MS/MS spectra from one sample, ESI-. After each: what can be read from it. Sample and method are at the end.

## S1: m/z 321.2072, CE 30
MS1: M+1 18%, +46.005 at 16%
125.097 0.014 <C8H13O->
137.097 0.033 <C9H13O->
148.090 0.007
155.108 0.016 <C9H15O2->
157.087 0.007
163.113 0.057 <C11H15O->
180.079 0.011
259.206 0.246 <C18H27O- (loss of CH2O3)>
260.210 0.011
277.217 0.017 <C18H29O2- (loss of CO2)>
285.187 0.007
303.197 0.116 <C19H27O3- (loss of H2O)>
304.199 0.009
321.207 1.000 <C19H29O4- precursor>
ID: Likely formula C19H30O4 ([M-H]-, ion C19H29O4-). (p = 0.99). Elutes at 12.5 min.

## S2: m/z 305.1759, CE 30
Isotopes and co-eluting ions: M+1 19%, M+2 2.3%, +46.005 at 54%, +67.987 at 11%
136.053 0.407 <C8H8O2-•>
137.056 0.011
149.061 0.166 <C9H9O2->
150.069 0.011
151.077 0.014
155.108 0.014
162.069 0.030
246.163 0.023
260.177 0.012
261.186 0.190 <C17H25O2- (loss of CO2)>
262.189 0.011
287.166 0.012
290.152 0.013
305.176 1.000 <C18H25O4- precursor>
ID: Composition C18H25O4-; not identified further. (p = 1.00). Elutes at 12.5 min.

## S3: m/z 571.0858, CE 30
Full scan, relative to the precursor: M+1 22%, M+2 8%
61.988 0.188
79.957 0.070
121.029 0.199 <C7H5O2->
152.996 0.048
187.001 0.094
295.063 0.080
313.072 0.034 <C17H13O6->
353.066 0.054 <C19H13O7->
369.076 0.060 <C23H13O5->
379.044 0.085
457.091 0.263
483.073 0.126 <C27H15O9- (loss of CH5NaO3)>
545.109 0.224
571.086 1.000 <C28H20NaO12- precursor>
ID: Composition C28H20NaO12-; not identified further. This ion alone may not settle the call. (p = 0.92). Elutes at 12.4 min.

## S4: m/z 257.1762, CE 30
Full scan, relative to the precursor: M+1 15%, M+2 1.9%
85.030 0.037 <C4H5O2->
141.129 0.007
171.140 0.016 <C10H19O2- (loss of C4H6O2)>
195.175 0.286 <C13H23O- (loss of CH2O3)>
196.179 0.013
213.186 0.009
239.140 0.005
239.165 0.261 <C14H23O3- (loss of H2O)>
239.191 0.006
240.169 0.008
257.176 1.000 <C14H25O4- precursor>
ID: Composition C14H25O4-; not identified further. (p = 1.00). Elutes at 12.3 min.

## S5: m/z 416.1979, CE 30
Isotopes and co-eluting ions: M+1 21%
59.014 0.054 <C2H3O2->
61.988 0.116
116.050 0.246 <C8H6N->
120.082 0.045 <C8H10N->
162.080 0.019
215.119 0.109 <C13H15N2O->
240.127 0.033
243.151 0.057 <C15H19N2O->
255.150 1.000 <C16H19N2O->
256.155 0.056
287.112 0.017
287.140 0.797 <C16H19N2O3->
288.143 0.033
416.199 0.126 <C25H26N3O3- precursor>
ID: Composition C25H26N3O3-; not identified further. (p = 0.97). Elutes at 12.2 min.

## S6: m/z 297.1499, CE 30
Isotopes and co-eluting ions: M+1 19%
103.040 0.016 <C4H7O3->
119.050 0.010 <C8H7O->
121.029 0.006 <C7H5O2->
121.066 0.017 <C8H9O->
130.042 0.074 <C9H6O-•>
133.065 0.005 <C9H9O->
147.045 0.006 <C9H7O2->
159.081 0.007 <C11H11O->
163.077 0.005 <C10H11O2->
175.076 0.010 <C11H11O2->
279.139 0.115 <C19H19O2- (loss of H2O)>
280.143 0.007
297.149 1.000 <C19H21O3- precursor>
ID: Likely formula C19H22O3 ([M-H]-, ion C19H21O3-). Class: Diarylheptanoids. (p = 1.00). Elutes at 12.2 min.
Ranked candidates for C19H22O3 [M-H]-: 1,7-bis(3-hydroxyphenyl)heptan-3-one, O=C(CCCCc1cccc(O)c1)CCc1cccc(O)c1 (23%) | 1,7-bis(4-hydroxyphenyl)-(6E)-6-hepten-3-ol, Oc1ccc(C=CCCC(O)CCc2ccc(O)cc2)cc1 (9%) | O=C(CCCCc1ccc(O)cc1)CCc1cccc(O)c1 (in silico) (8%) | none of these (60%)

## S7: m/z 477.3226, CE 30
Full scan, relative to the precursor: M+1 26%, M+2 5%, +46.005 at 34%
53.035 0.023
53.038 0.051
61.988 0.011
96.960 0.017
136.053 0.094 <C8H8O2-•>
149.061 0.045 <C9H9O2->
327.256 0.027
403.323 0.022 <C26H43O3- (loss of C2H2O3)>
415.323 0.014 <C27H43O3- (loss of CH2O3)>
433.334 0.100 <C27H45O4- (loss of CO2)>
434.340 0.016
447.314 0.030
459.316 0.023
477.324 1.000 <C28H45O6- precursor>
ID: Composition C28H45O6-; not identified further. Class: Prenol lipids. (p = 0.96). Elutes at 12.4 min.

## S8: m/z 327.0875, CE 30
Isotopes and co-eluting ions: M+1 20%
76.023 0.073
102.949 0.036
121.029 1.000 <C7H5O2->
122.033 0.028
127.925 0.011
135.045 0.088 <C8H7O2->
146.939 0.047
149.060 0.011
158.077 0.012
173.132 0.014
190.928 0.044
265.216 0.015
286.737 0.013
327.087 0.423 <C18H15O6- precursor>
ID: Composition C18H15O6-; not identified further. Possibly formed in the source. (p = 0.98). Elutes at 12.5 min.

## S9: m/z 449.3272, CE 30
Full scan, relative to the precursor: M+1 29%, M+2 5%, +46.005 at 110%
67.980 0.021
73.029 0.852 <C3H5O2->
357.281 0.014
373.275 0.026
375.290 0.017
405.303 0.046
449.329 1.000 <C27H45O5- precursor>
ID: Likely formula C27H46O5 ([M-H]-, ion C27H45O5-). Class: Steroids and steroid derivatives. (p = 0.98). Elutes at 12.2 min.
Ranked candidates for C27H46O5 [M-H]-: 3alpha,7alpha,24-trihydroxy-5beta-cholestan-26-oic acid, CC(CCC(O)C(C)C(=O)O)C1CCC2C3C(O)CC4CC(O)CCC4(C)C3CCC12C (7%) | 3alpha,12alpha,24R-Trihydroxy-5beta-cholestan-26-oic acid, CC(CCC(O)C(C)C(=O)O)C1CCC2C3CCC4CC(O)CCC4(C)C3CC(O)C12C (3%) | none of these (90%)

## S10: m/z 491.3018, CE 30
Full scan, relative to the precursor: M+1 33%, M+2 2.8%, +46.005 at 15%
53.960 0.021
61.988 0.023
96.960 0.047
99.081 0.027 <C6H11O->
252.137 0.080 <C14H20O4-•>
429.303 0.028 <C27H41O4- (loss of CH2O3)>
447.312 0.186 <C27H43O5- (loss of CO2)>
448.314 0.030
469.350 0.023
473.290 0.055 <C28H41O6- (loss of H2O)>
491.301 1.000 <C28H43O7- precursor>
ID: Tentative composition C28H43O7-. (p = 0.78). Elutes at 12.2 min.

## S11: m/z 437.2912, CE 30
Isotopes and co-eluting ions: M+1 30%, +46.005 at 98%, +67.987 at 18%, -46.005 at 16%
59.014 0.030
83.050 0.037
233.078 0.021
253.084 0.021
317.082 0.027
331.266 0.022
375.254 0.042 <C23H35O4- (loss of C2H6O2)>
391.285 1.000 <C24H39O4- (loss of CH2O2)>
392.289 0.084
393.258 0.072
393.309 0.060
419.245 0.042
419.290 0.017
437.296 0.353 <C25H41O6- precursor>
ID: Composition C25H41O6-; not identified further. (p = 0.93). Elutes at 12.2 min.

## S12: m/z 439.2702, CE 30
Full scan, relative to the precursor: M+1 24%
83.050 0.024 <C5H7O->
101.024 0.026 <C4H5O3->
111.081 0.014 <C7H11O->
115.040 0.015 <C5H7O3->
271.155 0.014 <C14H23O5->
319.228 0.014 <C20H31O3->
333.281 0.014 <C22H37O2->
359.259 0.032 <C23H35O3- (loss of CH4O4)>
377.270 0.049 <C23H37O4- (loss of CH2O3)>
395.279 0.037 <C23H39O5- (loss of CO2)>
403.247 0.016 <C24H35O5- (loss of 2 H2O)>
421.097 0.028
421.259 0.138 <C24H37O6- (loss of H2O)>
439.268 1.000 <C24H39O7- precursor>
ID: Composition C24H39O7-; not identified further. (p = 0.99). Elutes at 12.5 min.

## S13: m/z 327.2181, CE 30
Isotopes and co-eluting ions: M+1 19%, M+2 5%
68.008 0.129
68.012 0.091
70.045 0.028
102.949 0.040
146.939 0.045
197.118 0.050 <C11H17O3->
211.134 0.030 <C12H19O3->
243.102 0.049
247.206 0.036 <C17H27O- (loss of CH4O4)>
265.218 0.160 <C17H29O2- (loss of CH2O3)>
268.149 0.037
285.880 0.038
309.207 0.187 <C18H29O4- (loss of H2O)>
327.218 1.000 <C18H31O5- precursor>
ID: Composition C18H31O5-; not identified further. (p = 0.96). Elutes at 12.4 min.

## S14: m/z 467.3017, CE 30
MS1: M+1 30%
51.924 0.043
59.014 0.026 <C2H3O2->
73.029 0.025 <C3H5O2->
83.050 0.027 <C5H7O->
96.960 0.102
98.956 0.028
99.081 0.025 <C6H11O->
129.092 0.058 <C7H13O2->
145.051 0.028 <C6H9O4->
405.300 0.040 <C25H41O4- (loss of CH2O3)>
423.312 0.392 <C25H43O5- (loss of CO2)>
424.315 0.035
449.291 0.050 <C26H41O6- (loss of H2O)>
467.304 1.000 <C26H43O7- precursor>
ID: Likely formula C26H44O7 ([M-H]-, ion C26H43O7-). (p = 0.85). Elutes at 12.2 min.

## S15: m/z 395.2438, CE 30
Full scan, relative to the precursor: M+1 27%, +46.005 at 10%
59.014 0.043 <C2H3O2->
136.818 0.030
190.928 0.060
289.253 0.041 <C20H33O->
320.119 0.028
333.245 0.093 <C21H33O3- (loss of CH2O3)>
351.254 0.194 <C21H35O4- (loss of CO2)>
354.879 0.031
377.233 0.097 <C22H33O5- (loss of H2O)>
395.243 1.000 <C22H35O6- precursor>
ID: Composition C22H35O6-; not identified further. (p = 0.99). Elutes at 12.4 min.
Ranked candidates for C22H36O6 [M-H]-: CCCCCCC1C=CC(CCCCCCCC(=O)O)C(C(=O)O)C1C(=O)O (11%) | CCCCCC1C=CC(CCCCCCCCC(=O)O)C(C(=O)O)C1C(=O)O (4%) | none of these (85%)

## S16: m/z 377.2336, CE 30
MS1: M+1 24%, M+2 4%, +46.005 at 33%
59.014 0.045 <C2H3O2->
83.050 0.064 <C5H7O->
95.050 0.062 <C6H7O->
96.960 0.038
97.029 0.025 <C5H5O2->
113.061 0.074 <C6H9O2->
249.186 0.040 <C16H25O2->
275.203 0.024
289.218 0.028 <C19H29O2- (loss of C3H4O3)>
315.234 0.037 <C21H31O2- (loss of CH2O3)>
333.208 0.027 <C20H29O4- (loss of C2H4O)>
333.244 0.298 <C21H33O3- (loss of CO2)>
359.188 0.037
377.233 1.000 <C22H33O5- precursor>
ID: Likely formula C22H34O5 ([M-H]-, ion C22H33O5-). (p = 0.93). Elutes at 12.3 min.

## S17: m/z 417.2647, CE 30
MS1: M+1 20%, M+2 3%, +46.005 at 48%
59.014 0.006 <C2H3O2->
60.993 0.005 <CHO3->
256.152 0.005
301.217 0.010 <C20H29O2->
329.247 0.009 <C22H33O2- (loss of C3H4O3)>
353.039 0.006
355.264 0.071 <C24H35O2- (loss of CH2O3)>
356.267 0.005
361.239 0.035 <C22H33O4- (loss of C3H4O)>
371.259 0.026 <C24H35O3- (loss of CH2O2)>
373.238 0.014 <C23H33O4- (loss of C2H4O)>
373.278 0.009
399.254 0.020 <C25H35O4- (loss of H2O)>
417.265 1.000 <C25H37O5- precursor>
ID: Composition C25H37O5-; not identified further. (p = 1.00). Elutes at 12.3 min.

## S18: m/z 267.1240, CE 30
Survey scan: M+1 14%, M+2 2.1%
107.050 0.014
163.113 0.016
177.129 0.017
179.144 0.416 <C12H19O- (loss of C2O4)>
180.148 0.015
205.123 0.011
223.134 1.000 <C13H19O3- (loss of CO2)>
223.170 0.023
224.137 0.050
267.124 0.406 <C14H19O5- precursor>
ID: Likely formula C14H20O5 ([M-H]-, ion C14H19O5-). (p = 0.99). Elutes at 12.4 min.
Ranked candidates for C14H20O5 [M-H]-: CCCCCc1oc(CCC(=O)O)c(C(=O)O)c1C (45%) | 2-(2-carboxyethyl)-4,5-dipropylfuran-3-carboxylic acid, CCCc1oc(CCC(=O)O)c(C(=O)O)c1CCC (4%) | none of these (51%)

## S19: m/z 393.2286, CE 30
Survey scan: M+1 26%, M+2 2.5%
61.988 0.023
96.960 0.050
205.124 0.023 <C13H17O2->
219.139 0.025 <C14H19O2->
223.171 0.078 <C14H23O2->
229.160 0.023 <C16H21O->
249.150 0.038 <C15H21O3->
287.239 0.025 <C20H31O->
289.218 0.021 <C19H29O2->
305.249 0.048 <C20H33O2- (loss of C2O4)>
331.228 0.151 <C21H31O3- (loss of CH2O3)>
349.239 0.161 <C21H33O4- (loss of CO2)>
375.218 0.065 <C22H31O5- (loss of H2O)>
393.228 1.000 <C22H33O6- precursor>
ID: Composition C22H33O6-; not identified further. (p = 1.00). Elutes at 12.2 min.

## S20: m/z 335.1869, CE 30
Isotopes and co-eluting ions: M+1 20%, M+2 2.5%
97.066 0.040 <C6H9O->
99.045 0.034
139.076 0.065 <C8H11O2->
150.069 0.028
157.087 0.733 <C8H13O3->
162.069 0.714 <C10H10O2-•>
163.077 0.130 <C10H11O2->
176.084 0.039
177.092 1.000 <C11H13O2->
178.096 0.042
258.163 0.058
273.186 0.118 <C18H25O2- (loss of CH2O3)>
317.176 0.153 <C19H25O4- (loss of H2O)>
335.186 0.241 <C19H27O5- precursor>
ID: Composition C19H27O5-; not identified further. (p = 1.00). Elutes at 12.2 min.

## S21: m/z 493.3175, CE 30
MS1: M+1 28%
59.014 0.053 <C2H3O2->
71.014 0.021 <C3H3O2->
73.029 0.015 <C3H5O2->
83.050 0.022 <C5H7O->
96.960 0.019
112.986 0.021
115.040 0.024 <C5H7O3->
129.092 0.027 <C7H13O2->
145.051 0.034 <C6H9O4->
152.996 0.026
431.318 0.027 <C27H43O4- (loss of CH2O3)>
449.327 0.202 <C27H45O5- (loss of CO2)>
475.307 0.060 <C28H43O6- (loss of H2O)>
493.317 1.000 <C28H45O7- precursor>
ID: Composition C28H45O7-; not identified further. (p = 0.97). Elutes at 12.4 min.

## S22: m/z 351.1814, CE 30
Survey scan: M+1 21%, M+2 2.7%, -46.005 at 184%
83.050 0.015
136.053 0.175 <C8H8O2-•>
149.061 0.080 <C9H9O2->
173.207 0.012
261.186 0.124 <C17H25O2- (loss of C2H2O4)>
289.218 0.015
305.124 0.016
305.146 0.016
305.176 1.000 <C18H25O4- (loss of CH2O2)>
306.181 0.069
307.196 0.014
307.229 0.040
314.878 0.015
351.180 0.025 <C19H27O6- precursor>
ID: Composition C19H27O6-; not identified further. (p = 0.99). Elutes at 12.5 min.

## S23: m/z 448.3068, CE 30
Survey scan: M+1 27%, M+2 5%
61.988 0.047
73.030 0.152 <C3H5O2->
74.025 0.407 <C2H4NO2->
335.656 0.020
404.292 0.059 <C25H40O4-•>
405.304 0.095
448.309 1.000 <C26H42NO5- precursor>
ID: Composition C26H42NO5-; not identified further. Class: Steroids and steroid derivatives. (p = 1.00). Elutes at 12.3 min.

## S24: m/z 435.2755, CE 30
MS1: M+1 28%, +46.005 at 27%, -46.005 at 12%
367.158 0.017
373.235 0.011
389.234 0.019
389.270 1.000 <C24H37O4- (loss of CH2O2)>
390.274 0.084
391.246 0.018
391.290 0.014
407.280 0.224 <C24H39O5- (loss of CO)>
408.283 0.019
417.263 0.018
435.280 0.119 <C25H39O6- precursor>
ID: Composition C25H39O6-; not identified further. Class: Steroids and steroid derivatives. (p = 1.00). Elutes at 12.5 min.

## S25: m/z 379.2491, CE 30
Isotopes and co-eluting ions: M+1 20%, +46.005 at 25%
61.972 0.035
61.988 0.086
68.048 0.058
68.052 0.201
149.110 0.036
290.720 0.047
291.233 0.053 <C19H31O2- (loss of C3H4O3)>
333.205 0.039
335.222 0.075 <C20H31O4- (loss of C2H4O)>
335.259 0.510 <C21H35O3- (loss of CO2)>
361.238 0.094 <C22H33O4- (loss of H2O)>
379.249 1.000 <C22H35O5- precursor>
ID: Composition C22H35O5-; not identified further. (p = 0.94). Elutes at 12.5 min.

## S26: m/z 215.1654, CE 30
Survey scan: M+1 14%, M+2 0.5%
57.035 0.077 <C3H5O->
68.024 0.029
71.050 0.021 <C4H7O->
84.021 0.018
122.894 0.023
141.128 0.023 <C9H17O- (loss of C3H6O2)>
144.009 0.014
169.160 0.469 <C11H21O- (loss of CH2O2)>
170.163 0.025
179.144 0.064 <C12H19O- (loss of 2 H2O)>
186.898 0.034
197.155 0.243 <C12H21O2- (loss of H2O)>
213.150 0.065
215.165 1.000 <C12H23O3- precursor>
ID: Composition C12H23O3-; not identified further. (p = 1.00). Elutes at 12.5 min.

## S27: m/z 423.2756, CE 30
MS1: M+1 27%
59.014 0.038 <C2H3O2->
71.014 0.018 <C3H3O2->
71.050 0.018 <C4H7O->
83.050 0.074 <C5H7O->
97.029 0.034 <C5H5O2->
101.024 0.030 <C4H5O3->
249.187 0.019 <C16H25O2->
255.233 0.070 <C16H31O2->
361.275 0.048 <C23H37O3- (loss of CH2O3)>
377.270 0.033 <C23H37O4- (loss of CH2O2)>
379.238 0.019
379.285 0.315 <C23H39O4- (loss of CO2)>
405.264 0.083 <C24H37O5- (loss of H2O)>
423.275 1.000 <C24H39O6- precursor>
ID: Composition C24H39O6-; not identified further. (p = 1.00). Elutes at 12.5 min.

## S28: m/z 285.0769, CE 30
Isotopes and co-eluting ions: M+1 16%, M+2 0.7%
65.003 0.009
83.014 0.018 <C4H3O2->
107.014 0.028
136.016 0.028 <C7H4O3-•>
151.004 0.049
164.011 0.166
175.076 0.017
196.001 0.054
201.055 0.008
217.086 0.009
241.087 0.010 <C15H13O3- (loss of CO2)>
243.066 0.053 <C14H11O4- (loss of C2H2O)>
270.053 0.037 <C15H10O5-•>
285.077 1.000 <C16H13O5- precursor>
ID: C16H14O5, seen as [M-H]-. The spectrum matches isosakuranetin, c1cc(OC)ccc1C1CC(=O)c2c(O)cc(O)cc2O1 (MSI level 2). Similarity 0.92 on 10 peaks. Elutes at 12.2 min.

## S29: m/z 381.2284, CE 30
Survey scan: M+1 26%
57.034 0.050 <C3H5O->
97.066 0.034 <C6H9O->
116.943 0.028
169.123 0.073 <C10H17O2->
275.237 0.176 <C19H31O->
293.248 0.125 <C19H33O2- (loss of C2O4)>
313.238 0.044
319.230 0.161
335.222 0.082 <C20H31O4- (loss of CH2O2)>
337.239 0.427 <C20H33O4- (loss of CO2)>
338.240 0.040
363.215 0.055
381.226 1.000 <C21H33O6- precursor>
ID: Composition C21H33O6-; not identified further. (p = 0.96). Elutes at 12.3 min.

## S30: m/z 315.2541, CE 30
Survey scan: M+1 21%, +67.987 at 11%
141.128 0.014 <C9H17O->
157.123 0.007 <C9H17O2->
269.249 0.012 <C17H33O2- (loss of CH2O2)>
283.110 0.011
297.243 0.019 <C18H33O3- (loss of H2O)>
313.239 0.010
315.254 1.000 <C18H35O4- precursor>
ID: Composition C18H35O4-; not identified further. Class: Fatty Acyls. (p = 1.00). Elutes at 12.3 min.

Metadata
Mass spectrometer: Thermo Scientific Q Exactive Plus
